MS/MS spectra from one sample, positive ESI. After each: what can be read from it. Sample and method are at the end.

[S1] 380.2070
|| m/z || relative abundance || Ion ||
|| 115.0755 || 100 || C6H11O2+ ||
|| 129.0183 || 34 || C5H5O4+ ||
|| 139.0027 || 4 ||  ||
|| 157.0134 || 10 || C6H5O5+ ||
|| 183.0655 || 7 || C9H11O4+ ||
|| 185.0811 || 13 || C9H13O4+ ||
|| 190.1228 || 12 || C12H16NO+ ||
|| 191.1263 || 11 ||  ||
|| 217.0347 || 5 ||  ||
|| 303.1441 || 5 ||  ||
|| 345.1702 || 3 ||  ||
|| 363.1805 || 3 ||  ||
Identity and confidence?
Composition C20H30NO6+; not identified further. Estimated probability 0.96. tR 7.2 min.

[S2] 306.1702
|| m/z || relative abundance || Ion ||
|| 93.0700 || 12 || C7H9+ ||
|| 105.0700 || 5 || C8H9+ ||
|| 147.0442 || 7 || C9H7O2+ ||
|| 151.0756 || 10 || C9H11O2+ ||
|| 197.1327 || 8 || C15H17+ ||
|| 207.0803 || 7 || C15H11O+ (C2H13NO3 lost) ||
|| 207.1172 || 8 || C16H15+ (CH9NO4 lost) ||
|| 215.1433 || 8 || C15H19O+ (C2H5NO3 lost) ||
|| 219.1747 || 12 || C15H23O+ (C2HNO3 lost) ||
|| 225.1278 || 34 || C16H17O+ (CH7NO3 lost) ||
|| 243.1383 || 29 || C16H19O2+ (CH5NO2 lost) ||
|| 271.1332 || 32 || C17H19O3+ (H2O + NH3 lost) ||
|| 289.1428 || 100 || C17H21O4+ (NH3 lost) ||
|| 306.1708 || 8 || C17H24NO4+ (precursor) ||
What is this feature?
Ion C17H24NO4+, likely [M+NH4]+ of C17H20O4; structure open. Estimated probability 0.99. tR 7.2 min.

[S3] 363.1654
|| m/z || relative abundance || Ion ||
|| 115.0755 || 100 || C6H11O2+ ||
|| 129.0183 || 42 || C5H5O4+ ||
|| 139.0027 || 5 ||  ||
|| 157.0134 || 11 || C6H5O5+ ||
|| 183.0654 || 9 || C9H11O4+ ||
|| 185.0811 || 13 || C9H13O4+ ||
Identity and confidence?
Ion C16H27O9+, likely [M+H]+ of C16H26O9; structure open. Estimated probability 1.00. tR 7.3 min.

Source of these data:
Source given for the study: environmental samples
Mass spectrometer: Q Exactive
Study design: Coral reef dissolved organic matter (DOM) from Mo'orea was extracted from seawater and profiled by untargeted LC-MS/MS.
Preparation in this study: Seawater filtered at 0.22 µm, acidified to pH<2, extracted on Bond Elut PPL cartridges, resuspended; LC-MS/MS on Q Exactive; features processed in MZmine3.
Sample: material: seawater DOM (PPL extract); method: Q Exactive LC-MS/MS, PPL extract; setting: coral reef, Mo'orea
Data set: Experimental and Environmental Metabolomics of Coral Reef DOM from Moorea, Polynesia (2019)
